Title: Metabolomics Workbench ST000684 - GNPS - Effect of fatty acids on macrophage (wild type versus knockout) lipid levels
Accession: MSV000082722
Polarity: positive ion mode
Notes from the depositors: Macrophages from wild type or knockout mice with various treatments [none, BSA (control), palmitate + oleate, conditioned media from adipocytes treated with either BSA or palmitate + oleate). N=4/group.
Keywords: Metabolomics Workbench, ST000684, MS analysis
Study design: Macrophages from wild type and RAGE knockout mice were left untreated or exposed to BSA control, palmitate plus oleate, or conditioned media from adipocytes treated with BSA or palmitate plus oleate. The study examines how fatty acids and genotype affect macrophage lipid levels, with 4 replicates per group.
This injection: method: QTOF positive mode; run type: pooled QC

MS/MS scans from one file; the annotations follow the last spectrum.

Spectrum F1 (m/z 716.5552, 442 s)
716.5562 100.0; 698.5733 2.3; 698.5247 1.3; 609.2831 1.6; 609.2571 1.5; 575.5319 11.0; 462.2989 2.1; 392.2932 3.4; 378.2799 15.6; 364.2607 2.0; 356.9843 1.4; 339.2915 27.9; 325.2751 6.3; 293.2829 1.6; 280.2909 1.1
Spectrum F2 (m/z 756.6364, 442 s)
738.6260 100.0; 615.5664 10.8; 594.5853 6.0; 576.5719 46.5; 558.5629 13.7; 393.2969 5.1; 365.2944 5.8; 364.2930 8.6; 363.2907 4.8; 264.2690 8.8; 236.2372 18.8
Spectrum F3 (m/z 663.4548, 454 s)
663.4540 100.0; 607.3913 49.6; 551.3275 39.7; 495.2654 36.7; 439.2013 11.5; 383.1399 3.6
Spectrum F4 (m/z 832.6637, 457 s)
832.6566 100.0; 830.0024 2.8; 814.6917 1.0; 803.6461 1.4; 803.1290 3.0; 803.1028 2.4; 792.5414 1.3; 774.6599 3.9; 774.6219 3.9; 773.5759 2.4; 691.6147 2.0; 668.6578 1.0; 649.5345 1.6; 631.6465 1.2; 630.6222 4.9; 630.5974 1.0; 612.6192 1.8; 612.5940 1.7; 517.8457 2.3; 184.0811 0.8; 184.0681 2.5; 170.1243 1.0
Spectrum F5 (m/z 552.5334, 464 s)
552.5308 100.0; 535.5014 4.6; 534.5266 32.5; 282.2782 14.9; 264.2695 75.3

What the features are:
F1 (716.5552): Likely formula C40H78NO7P ([M+H]+, ion C40H79NO7P+). Class: Glycerophospholipids.
Fragment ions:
- m/z 716.5562 C40H79NO7P+ (precursor)
- m/z 462.2989 C23H45NO6P+
- m/z 378.2799 C26H36NO+
- m/z 339.2915 C24H37N+•
- m/z 293.2829 C20H37O+
F2 (756.6364): Likely formula C44H85NO8 ([M+H]+, ion C44H86NO8+). Class: Sphingolipids.
Fragment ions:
- m/z 738.6260 C44H84NO7+ (H2O lost)
- m/z 615.5664 C41H75O3+
- m/z 576.5719 C38H74NO2+
- m/z 558.5629 C38H72NO+
- m/z 393.2969 C24H41O4+
- m/z 264.2690 C18H34N+
- m/z 236.2372 C16H30N+
F3 (663.4548): Putatively Tris(2,4-di-tert-butylphenyl)phosphate (C42H63O4P, [M+H]+): CC(C)(C)c1ccc(OP(=O)(Oc2ccc(C(C)(C)C)cc2C(C)(C)C)Oc2ccc(C(C)(C)C)cc2C(C)(C)C)c(C(C)(C)C)c1. Belongs to Organic acids and derivatives > Organic phosphoric acids and derivatives.
Fragment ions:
- m/z 663.4540 C42H64O4P+ (precursor)
- m/z 607.3913 C38H56O4P+ (C4H8 lost)
- m/z 551.3275 C34H48O4P+
- m/z 495.2654 C30H40O4P+
- m/z 439.2013 C26H32O4P+
- m/z 383.1399 C22H24O4P+
F4 (832.6637): Not annotated.
F5 (552.5334): Head-group and chain ions give ceramide: Cer 18:1;O2/17:0, C35H69NO3, [M+H]+.
Fragment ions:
- m/z 552.5308 C35H70NO3+ (precursor)
- m/z 534.5266 C35H68NO2+ (H2O lost)
- m/z 282.2782 C18H36NO+
- m/z 264.2695 C18H34N+
